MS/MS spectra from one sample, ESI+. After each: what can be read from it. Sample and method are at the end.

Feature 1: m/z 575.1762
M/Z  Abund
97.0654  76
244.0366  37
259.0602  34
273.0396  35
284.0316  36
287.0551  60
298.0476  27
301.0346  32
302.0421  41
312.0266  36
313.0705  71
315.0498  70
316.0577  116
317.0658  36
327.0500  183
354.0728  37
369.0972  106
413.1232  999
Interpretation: Likely formula C28H30O13 ([M+H]+, ion C28H31O13+). Collision energy 27.5.
Assigned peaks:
- 413.1232 C22H21O8+
- 369.0972 C20H17O7+
- 327.0500 C17H11O7+
- 316.0577 C16H12O7+•
- 315.0498 C16H11O7+
- 313.0705 C17H13O6+
- 287.0551 C15H11O6+
- 97.0654 C6H9O+

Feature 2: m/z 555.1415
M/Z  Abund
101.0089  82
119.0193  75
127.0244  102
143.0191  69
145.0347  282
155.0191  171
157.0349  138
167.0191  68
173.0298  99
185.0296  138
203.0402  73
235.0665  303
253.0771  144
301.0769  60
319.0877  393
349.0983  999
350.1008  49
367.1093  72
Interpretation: Unknown. Collision energy 27.5.

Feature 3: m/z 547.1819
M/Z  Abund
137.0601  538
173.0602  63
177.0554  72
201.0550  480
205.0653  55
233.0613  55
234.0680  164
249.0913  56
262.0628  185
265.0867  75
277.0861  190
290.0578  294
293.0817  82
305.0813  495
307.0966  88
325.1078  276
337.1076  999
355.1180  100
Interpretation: C27H30O12, [M+H]+, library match (level 2). SMILES COc1cc(C2Oc3c(OC)cc(C=CC(=O)OC4CC(O)(C(=O)O)CC(O)C4O)cc3C2CO)ccc1O. Compound class: Phenylpropanoids and polyketides / 2-arylbenzofuran flavonoids. Collision energy 27.5.
Assigned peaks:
- 355.1180 C20H19O6+ (piece *C(=O)C=Cc1cc(OC)c2c(c1)C(CO)C(c1ccc(O)c(OC)c1)O2)
- 337.1076 C20H17O5+
- 325.1078 C19H17O5+
- 307.0966 C19H15O4+
- 305.0813 C19H13O4+
- 293.0817 C18H13O4+
- 290.0578 C18H10O4+•
- 277.0861 C18H13O3+
- 265.0867 C17H13O3+
- 262.0628 C17H10O3+•
- 249.0913 C17H13O2+
- 234.0680 C16H10O2+•
- 205.0653 C15H9O+
- 201.0550 C12H9O3+
- 173.0602 C11H9O2+
- 137.0601 C8H9O2+

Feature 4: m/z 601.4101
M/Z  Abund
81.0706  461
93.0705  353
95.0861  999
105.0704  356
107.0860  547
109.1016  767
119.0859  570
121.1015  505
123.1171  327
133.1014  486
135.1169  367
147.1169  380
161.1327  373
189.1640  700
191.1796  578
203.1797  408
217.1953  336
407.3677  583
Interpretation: The ion is C36H57O7+. Collision energy 27.5.
Assigned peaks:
- 407.3677 C30H47+
- 217.1953 C16H25+
- 203.1797 C15H23+
- 191.1796 C14H23+
- 189.1640 C14H21+
- 161.1327 C12H17+
- 147.1169 C11H15+
- 135.1169 C10H15+
- 133.1014 C10H13+
- 123.1171 C9H15+
- 121.1015 C9H13+
- 119.0859 C9H11+
- 109.1016 C8H13+
- 107.0860 C8H11+
- 105.0704 C8H9+
- 95.0861 C7H11+
- 93.0705 C7H9+
- 81.0706 C6H9+

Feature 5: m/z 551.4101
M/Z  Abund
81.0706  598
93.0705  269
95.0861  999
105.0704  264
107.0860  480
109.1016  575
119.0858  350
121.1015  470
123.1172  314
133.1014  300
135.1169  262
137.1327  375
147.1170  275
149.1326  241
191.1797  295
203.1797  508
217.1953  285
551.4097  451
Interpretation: The ion is C36H55O4+. Collision energy 27.5.
Assigned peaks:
- 551.4097 C36H55O4+ precursor
- 217.1953 C16H25+
- 203.1797 C15H23+
- 191.1797 C14H23+
- 149.1326 C11H17+
- 147.1170 C11H15+
- 137.1327 C10H17+
- 135.1169 C10H15+
- 133.1014 C10H13+
- 123.1172 C9H15+
- 121.1015 C9H13+
- 119.0858 C9H11+
- 109.1016 C8H13+
- 107.0860 C8H11+
- 105.0704 C8H9+
- 95.0861 C7H11+
- 93.0705 C7H9+
- 81.0706 C6H9+

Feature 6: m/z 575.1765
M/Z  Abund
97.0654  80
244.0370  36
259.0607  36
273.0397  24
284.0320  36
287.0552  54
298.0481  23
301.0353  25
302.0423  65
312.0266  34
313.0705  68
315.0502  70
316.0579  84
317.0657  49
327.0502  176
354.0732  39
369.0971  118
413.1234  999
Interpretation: Likely formula C28H30O13 ([M+H]+, ion C28H31O13+). Collision energy 27.5.
Assigned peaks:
- 413.1234 C22H21O8+
- 369.0971 C20H17O7+
- 327.0502 C17H11O7+
- 317.0657 C16H13O7+
- 315.0502 C16H11O7+
- 313.0705 C17H13O6+
- 287.0552 C15H11O6+
- 97.0654 C6H9O+

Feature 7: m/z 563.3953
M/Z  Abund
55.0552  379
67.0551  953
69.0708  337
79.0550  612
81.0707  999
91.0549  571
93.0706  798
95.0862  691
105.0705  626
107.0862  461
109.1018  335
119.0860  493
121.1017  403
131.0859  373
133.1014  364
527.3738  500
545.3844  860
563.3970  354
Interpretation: The ion is C33H55O7+. Collision energy 27.5.
Assigned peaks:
- 563.3970 C33H55O7+ precursor
- 545.3844 C33H53O6+ (H2O lost)
- 527.3738 C33H51O5+ (2 H2O lost)
- 133.1014 C10H13+
- 131.0859 C10H11+
- 121.1017 C9H13+
- 119.0860 C9H11+
- 109.1018 C8H13+
- 107.0862 C8H11+
- 105.0705 C8H9+
- 95.0862 C7H11+
- 93.0706 C7H9+
- 91.0549 C7H7+
- 81.0707 C6H9+
- 79.0550 C6H7+
- 69.0708 C5H9+
- 67.0551 C5H7+
- 55.0552 C4H7+

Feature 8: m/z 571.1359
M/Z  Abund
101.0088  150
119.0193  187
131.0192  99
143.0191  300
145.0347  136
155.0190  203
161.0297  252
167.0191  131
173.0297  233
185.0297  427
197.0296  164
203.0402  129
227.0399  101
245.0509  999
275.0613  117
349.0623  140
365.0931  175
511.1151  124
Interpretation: No confident match or formula. Collision energy 27.5.

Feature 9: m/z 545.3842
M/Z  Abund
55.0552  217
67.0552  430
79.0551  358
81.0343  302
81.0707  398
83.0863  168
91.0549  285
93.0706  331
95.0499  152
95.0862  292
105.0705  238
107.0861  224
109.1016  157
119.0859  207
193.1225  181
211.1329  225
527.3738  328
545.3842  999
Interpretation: The ion is C33H53O6+. Collision energy 27.5.
Assigned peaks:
- 545.3842 C33H53O6+ precursor
- 527.3738 C33H51O5+ (H2O lost)
- 211.1329 C12H19O3+
- 193.1225 C12H17O2+
- 119.0859 C9H11+
- 109.1016 C8H13+
- 107.0861 C8H11+
- 105.0705 C8H9+
- 95.0862 C7H11+
- 95.0499 C6H7O+
- 93.0706 C7H9+
- 91.0549 C7H7+
- 83.0863 C6H11+
- 81.0707 C6H9+
- 81.0343 C5H5O+
- 79.0551 C6H7+
- 67.0552 C5H7+
- 55.0552 C4H7+

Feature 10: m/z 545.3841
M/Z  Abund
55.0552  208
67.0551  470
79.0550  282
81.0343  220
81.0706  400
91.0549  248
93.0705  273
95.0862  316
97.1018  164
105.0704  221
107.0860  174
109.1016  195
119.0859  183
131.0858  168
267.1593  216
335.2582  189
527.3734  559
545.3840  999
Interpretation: The ion is C33H53O6+. Collision energy 27.5.
Assigned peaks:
- 545.3840 C33H53O6+ precursor
- 527.3734 C33H51O5+ (H2O lost)
- 335.2582 C21H35O3+
- 267.1593 C15H23O4+
- 131.0858 C10H11+
- 119.0859 C9H11+
- 109.1016 C8H13+
- 107.0860 C8H11+
- 105.0704 C8H9+
- 97.1018 C7H13+
- 95.0862 C7H11+
- 93.0705 C7H9+
- 91.0549 C7H7+
- 81.0706 C6H9+
- 81.0343 C5H5O+
- 79.0550 C6H7+
- 67.0551 C5H7+
- 55.0552 C4H7+

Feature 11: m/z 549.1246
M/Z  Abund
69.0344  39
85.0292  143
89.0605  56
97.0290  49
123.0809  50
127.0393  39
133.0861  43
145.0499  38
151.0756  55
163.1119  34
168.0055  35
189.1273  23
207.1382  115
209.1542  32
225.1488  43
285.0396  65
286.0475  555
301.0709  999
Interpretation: Formula only (level 4): C25H24O14, [M+H]+. Collision energy 27.5.
Assigned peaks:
- 301.0709 C16H13O6+
- 286.0475 C15H10O6+•
- 285.0396 C15H9O6+
- 207.1382 C13H19O2+
- 151.0756 C9H11O2+
- 133.0861 C6H13O3+
- 123.0809 C8H11O+
- 97.0290 C5H5O2+
- 89.0605 C4H9O2+
- 85.0292 C4H5O2+

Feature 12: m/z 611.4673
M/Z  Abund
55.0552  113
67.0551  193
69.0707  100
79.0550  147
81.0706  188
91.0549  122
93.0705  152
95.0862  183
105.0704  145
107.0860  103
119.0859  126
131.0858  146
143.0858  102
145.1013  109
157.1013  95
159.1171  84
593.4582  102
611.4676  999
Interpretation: The ion is C39H63O5+. Collision energy 27.5.
Assigned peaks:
- 611.4676 C39H63O5+ precursor
- 593.4582 C39H61O4+ (H2O lost)
- 159.1171 C12H15+
- 157.1013 C12H13+
- 145.1013 C11H13+
- 143.0858 C11H11+
- 131.0858 C10H11+
- 119.0859 C9H11+
- 107.0860 C8H11+
- 105.0704 C8H9+
- 95.0862 C7H11+
- 93.0705 C7H9+
- 91.0549 C7H7+
- 81.0706 C6H9+
- 79.0550 C6H7+
- 69.0707 C5H9+
- 67.0551 C5H7+
- 55.0552 C4H7+

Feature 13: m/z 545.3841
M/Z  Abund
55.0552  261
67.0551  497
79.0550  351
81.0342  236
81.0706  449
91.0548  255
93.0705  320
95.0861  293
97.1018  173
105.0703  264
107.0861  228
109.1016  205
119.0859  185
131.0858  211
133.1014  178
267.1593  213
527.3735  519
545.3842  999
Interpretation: The ion is C33H53O6+. Collision energy 27.5.
Assigned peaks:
- 545.3842 C33H53O6+ precursor
- 527.3735 C33H51O5+ (H2O lost)
- 267.1593 C15H23O4+
- 133.1014 C10H13+
- 131.0858 C10H11+
- 119.0859 C9H11+
- 109.1016 C8H13+
- 107.0861 C8H11+
- 105.0703 C8H9+
- 97.1018 C7H13+
- 95.0861 C7H11+
- 93.0705 C7H9+
- 91.0548 C7H7+
- 81.0706 C6H9+
- 81.0342 C5H5O+
- 79.0550 C6H7+
- 67.0551 C5H7+
- 55.0552 C4H7+

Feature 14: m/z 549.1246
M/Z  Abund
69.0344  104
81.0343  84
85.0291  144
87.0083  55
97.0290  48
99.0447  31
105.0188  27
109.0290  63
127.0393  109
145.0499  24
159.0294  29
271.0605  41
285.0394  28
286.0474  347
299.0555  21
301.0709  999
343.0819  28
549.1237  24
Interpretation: Likely formula C25H24O14 ([M+H]+, ion C25H25O14+). Likely class: Flavonoids. Collision energy 27.5.
Assigned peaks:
- 549.1237 C25H25O14+ precursor
- 301.0709 C16H13O6+
- 286.0474 C15H10O6+•
- 271.0605 C15H11O5+
- 127.0393 C6H7O3+
- 109.0290 C6H5O2+
- 97.0290 C5H5O2+
- 87.0083 C3H3O3+
- 85.0291 C4H5O2+
- 81.0343 C5H5O+
- 69.0344 C4H5O+
Candidates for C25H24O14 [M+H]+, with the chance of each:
- COc1cc(O)c2c(=O)c(OC3OC(COC(=O)CC(=O)O)C(O)C(O)C3O)c(-c3ccc(O)cc3)oc2c1 (in silico): 12%
- none of these: 88%

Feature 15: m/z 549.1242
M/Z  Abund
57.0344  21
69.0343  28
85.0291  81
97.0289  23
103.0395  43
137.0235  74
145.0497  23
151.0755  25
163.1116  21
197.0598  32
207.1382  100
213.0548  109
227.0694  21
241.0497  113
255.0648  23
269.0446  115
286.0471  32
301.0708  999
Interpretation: Likely formula C25H24O14 ([M+H]+, ion C25H25O14+). Collision energy 27.5.
Assigned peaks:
- 301.0708 C16H13O6+
- 269.0446 C15H9O5+
- 241.0497 C14H9O4+
- 213.0548 C13H9O3+
- 207.1382 C13H19O2+
- 137.0235 C7H5O3+
- 103.0395 C4H7O3+
- 85.0291 C4H5O2+

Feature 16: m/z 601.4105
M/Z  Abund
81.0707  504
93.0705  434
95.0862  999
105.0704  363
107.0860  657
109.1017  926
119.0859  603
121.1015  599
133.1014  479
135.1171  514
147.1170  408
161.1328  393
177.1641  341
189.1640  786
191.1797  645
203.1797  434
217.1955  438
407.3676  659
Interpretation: The ion is C36H57O7+. Collision energy 27.5.
Assigned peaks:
- 407.3676 C30H47+
- 217.1955 C16H25+
- 203.1797 C15H23+
- 191.1797 C14H23+
- 189.1640 C14H21+
- 177.1641 C13H21+
- 161.1328 C12H17+
- 147.1170 C11H15+
- 135.1171 C10H15+
- 133.1014 C10H13+
- 121.1015 C9H13+
- 119.0859 C9H11+
- 109.1017 C8H13+
- 107.0860 C8H11+
- 105.0704 C8H9+
- 95.0862 C7H11+
- 93.0705 C7H9+
- 81.0707 C6H9+

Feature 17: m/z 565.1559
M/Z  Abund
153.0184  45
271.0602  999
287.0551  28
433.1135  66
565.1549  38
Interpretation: Likely formula C26H28O14 ([M+H]+, ion C26H29O14+). Collision energy 27.5.
Assigned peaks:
- 565.1549 C26H29O14+ precursor
- 433.1135 C21H21O10+
- 271.0602 C15H11O5+
- 153.0184 C7H5O4+

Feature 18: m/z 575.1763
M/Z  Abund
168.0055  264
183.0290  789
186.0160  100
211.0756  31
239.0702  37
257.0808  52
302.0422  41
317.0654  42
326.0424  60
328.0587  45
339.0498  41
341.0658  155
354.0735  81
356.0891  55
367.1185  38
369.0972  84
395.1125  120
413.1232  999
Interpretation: Likely formula C28H30O13 ([M+H]+, ion C28H31O13+). Collision energy 27.5.
Assigned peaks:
- 413.1232 C22H21O8+
- 395.1125 C22H19O7+
- 369.0972 C20H17O7+
- 341.0658 C18H13O7+
- 339.0498 C18H11O7+
- 317.0654 C16H13O7+
- 257.0808 C15H13O4+
- 186.0160 C7H6O6+•
- 183.0290 C8H7O5+
- 168.0055 C7H4O5+•

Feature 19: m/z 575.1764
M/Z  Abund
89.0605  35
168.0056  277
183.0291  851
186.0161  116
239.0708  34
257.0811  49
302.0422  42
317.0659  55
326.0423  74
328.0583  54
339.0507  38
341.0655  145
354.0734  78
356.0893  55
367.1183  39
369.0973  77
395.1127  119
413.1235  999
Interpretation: Likely formula C28H30O13 ([M+H]+, ion C28H31O13+). Collision energy 27.5.
Assigned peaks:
- 413.1235 C22H21O8+
- 395.1127 C22H19O7+
- 369.0973 C20H17O7+
- 341.0655 C18H13O7+
- 317.0659 C16H13O7+
- 257.0811 C15H13O4+
- 186.0161 C7H6O6+•
- 183.0291 C8H7O5+
- 168.0056 C7H4O5+•

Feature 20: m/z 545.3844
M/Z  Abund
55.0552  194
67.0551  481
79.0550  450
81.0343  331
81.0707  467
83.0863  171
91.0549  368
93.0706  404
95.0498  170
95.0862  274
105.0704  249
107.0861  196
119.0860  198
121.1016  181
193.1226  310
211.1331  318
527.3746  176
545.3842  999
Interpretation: The ion is C33H53O6+. Collision energy 27.5.
Assigned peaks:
- 545.3842 C33H53O6+ precursor
- 527.3746 C33H51O5+ (H2O lost)
- 211.1331 C12H19O3+
- 193.1226 C12H17O2+
- 121.1016 C9H13+
- 119.0860 C9H11+
- 107.0861 C8H11+
- 105.0704 C8H9+
- 95.0862 C7H11+
- 95.0498 C6H7O+
- 93.0706 C7H9+
- 91.0549 C7H7+
- 83.0863 C6H11+
- 81.0707 C6H9+
- 81.0343 C5H5O+
- 79.0550 C6H7+
- 67.0551 C5H7+
- 55.0552 C4H7+

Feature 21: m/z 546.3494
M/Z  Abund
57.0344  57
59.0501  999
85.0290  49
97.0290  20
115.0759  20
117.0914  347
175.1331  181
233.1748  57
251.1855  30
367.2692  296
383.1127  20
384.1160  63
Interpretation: No confident match or formula. Collision energy 27.5.

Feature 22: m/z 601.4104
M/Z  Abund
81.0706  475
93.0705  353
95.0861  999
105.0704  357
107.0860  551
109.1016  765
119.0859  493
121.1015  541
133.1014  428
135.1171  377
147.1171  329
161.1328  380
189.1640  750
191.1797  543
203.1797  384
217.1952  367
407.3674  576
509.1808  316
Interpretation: The ion is C36H57O7+. Collision energy 27.5.
Assigned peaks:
- 407.3674 C30H47+
- 217.1952 C16H25+
- 203.1797 C15H23+
- 191.1797 C14H23+
- 189.1640 C14H21+
- 161.1328 C12H17+
- 147.1171 C11H15+
- 135.1171 C10H15+
- 133.1014 C10H13+
- 121.1015 C9H13+
- 119.0859 C9H11+
- 109.1016 C8H13+
- 107.0860 C8H11+
- 105.0704 C8H9+
- 95.0861 C7H11+
- 93.0705 C7H9+
- 81.0706 C6H9+

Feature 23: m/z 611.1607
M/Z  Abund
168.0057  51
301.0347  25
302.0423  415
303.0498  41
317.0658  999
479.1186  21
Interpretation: The ion is C27H31O16+. Collision energy 27.5.
Assigned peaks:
- 317.0658 C16H13O7+
- 303.0498 C15H11O7+
- 302.0423 C15H10O7+•

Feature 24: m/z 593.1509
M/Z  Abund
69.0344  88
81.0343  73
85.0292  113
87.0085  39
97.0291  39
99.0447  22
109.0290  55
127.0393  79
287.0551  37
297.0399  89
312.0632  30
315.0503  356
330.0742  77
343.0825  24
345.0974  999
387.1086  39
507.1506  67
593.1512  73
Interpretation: Likely formula C27H28O15 ([M+H]+, ion C27H29O15+). Collision energy 27.5.
Assigned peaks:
- 593.1512 C27H29O15+ precursor
- 507.1506 C24H27O12+ (C3H2O3 lost)
- 345.0974 C18H17O7+
- 315.0503 C16H11O7+
- 297.0399 C16H9O6+
- 127.0393 C6H7O3+
- 109.0290 C6H5O2+
- 85.0292 C4H5O2+
- 81.0343 C5H5O+
- 69.0344 C4H5O+
Candidates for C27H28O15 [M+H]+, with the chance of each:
- COc1cc(OC)c(-c2coc3cc(OC4OC(COC(=O)CC(=O)O)C(O)C(O)C4O)cc(O)c3c2=O)cc1OC (in silico): 15%
- none of these: 85%

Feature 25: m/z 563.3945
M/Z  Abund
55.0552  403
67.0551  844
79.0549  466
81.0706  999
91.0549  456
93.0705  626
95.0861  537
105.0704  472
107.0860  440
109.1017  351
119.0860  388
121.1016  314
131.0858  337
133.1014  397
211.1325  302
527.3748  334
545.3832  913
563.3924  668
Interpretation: The ion is C33H55O7+. Collision energy 27.5.
Assigned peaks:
- 563.3924 C33H55O7+ precursor
- 545.3832 C33H53O6+ (H2O lost)
- 527.3748 C33H51O5+ (2 H2O lost)
- 211.1325 C12H19O3+
- 133.1014 C10H13+
- 131.0858 C10H11+
- 121.1016 C9H13+
- 119.0860 C9H11+
- 109.1017 C8H13+
- 107.0860 C8H11+
- 105.0704 C8H9+
- 95.0861 C7H11+
- 93.0705 C7H9+
- 91.0549 C7H7+
- 81.0706 C6H9+
- 79.0549 C6H7+
- 67.0551 C5H7+
- 55.0552 C4H7+

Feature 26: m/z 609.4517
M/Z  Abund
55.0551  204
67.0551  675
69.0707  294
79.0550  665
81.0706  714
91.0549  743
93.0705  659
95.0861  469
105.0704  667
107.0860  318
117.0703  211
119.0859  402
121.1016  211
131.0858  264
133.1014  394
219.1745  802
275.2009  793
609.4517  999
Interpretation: The ion is C39H61O5+. Collision energy 27.5.
Assigned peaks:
- 609.4517 C39H61O5+ precursor
- 275.2009 C18H27O2+
- 219.1745 C15H23O+
- 133.1014 C10H13+
- 131.0858 C10H11+
- 121.1016 C9H13+
- 119.0859 C9H11+
- 117.0703 C9H9+
- 107.0860 C8H11+
- 105.0704 C8H9+
- 95.0861 C7H11+
- 93.0705 C7H9+
- 91.0549 C7H7+
- 81.0706 C6H9+
- 79.0550 C6H7+
- 69.0707 C5H9+
- 67.0551 C5H7+
- 55.0551 C4H7+

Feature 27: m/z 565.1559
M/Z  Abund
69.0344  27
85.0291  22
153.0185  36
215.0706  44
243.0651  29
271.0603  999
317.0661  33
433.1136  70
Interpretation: Likely formula C26H28O14 ([M+H]+, ion C26H29O14+). Collision energy 27.5.
Assigned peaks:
- 433.1136 C21H21O10+
- 271.0603 C15H11O5+
- 215.0706 C13H11O3+

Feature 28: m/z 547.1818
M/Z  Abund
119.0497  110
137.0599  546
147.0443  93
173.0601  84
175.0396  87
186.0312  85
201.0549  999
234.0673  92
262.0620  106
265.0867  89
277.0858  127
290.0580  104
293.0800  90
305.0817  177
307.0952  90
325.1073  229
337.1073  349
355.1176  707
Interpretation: Level 3: C27H30O12 | [M+H]+ | COc1cc(C2Oc3c(OC)cc(C=CC(=O)OC4CC(O)(C(=O)O)CC(O)C4O)cc3C2CO)ccc1O or isomer. Compound class: Phenylpropanoids and polyketides / 2-arylbenzofuran flavonoids. Collision energy 27.5.
Assigned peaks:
- 355.1176 C20H19O6+
- 337.1073 C20H17O5+
- 325.1073 C19H17O5+
- 305.0817 C19H13O4+
- 290.0580 C18H10O4+•
- 277.0858 C18H13O3+
- 265.0867 C17H13O3+
- 262.0620 C17H10O3+•
- 201.0549 C12H9O3+
- 173.0601 C11H9O2+
- 137.0599 C8H9O2+

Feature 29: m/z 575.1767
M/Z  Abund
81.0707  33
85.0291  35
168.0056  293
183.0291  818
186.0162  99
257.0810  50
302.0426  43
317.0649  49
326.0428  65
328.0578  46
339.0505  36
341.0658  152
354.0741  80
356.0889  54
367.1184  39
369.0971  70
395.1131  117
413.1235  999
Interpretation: Likely formula C28H30O13 ([M+H]+, ion C28H31O13+). Collision energy 27.5.
Assigned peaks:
- 413.1235 C22H21O8+
- 395.1131 C22H19O7+
- 369.0971 C20H17O7+
- 341.0658 C18H13O7+
- 257.0810 C15H13O4+
- 183.0291 C8H7O5+
- 168.0056 C7H4O5+•
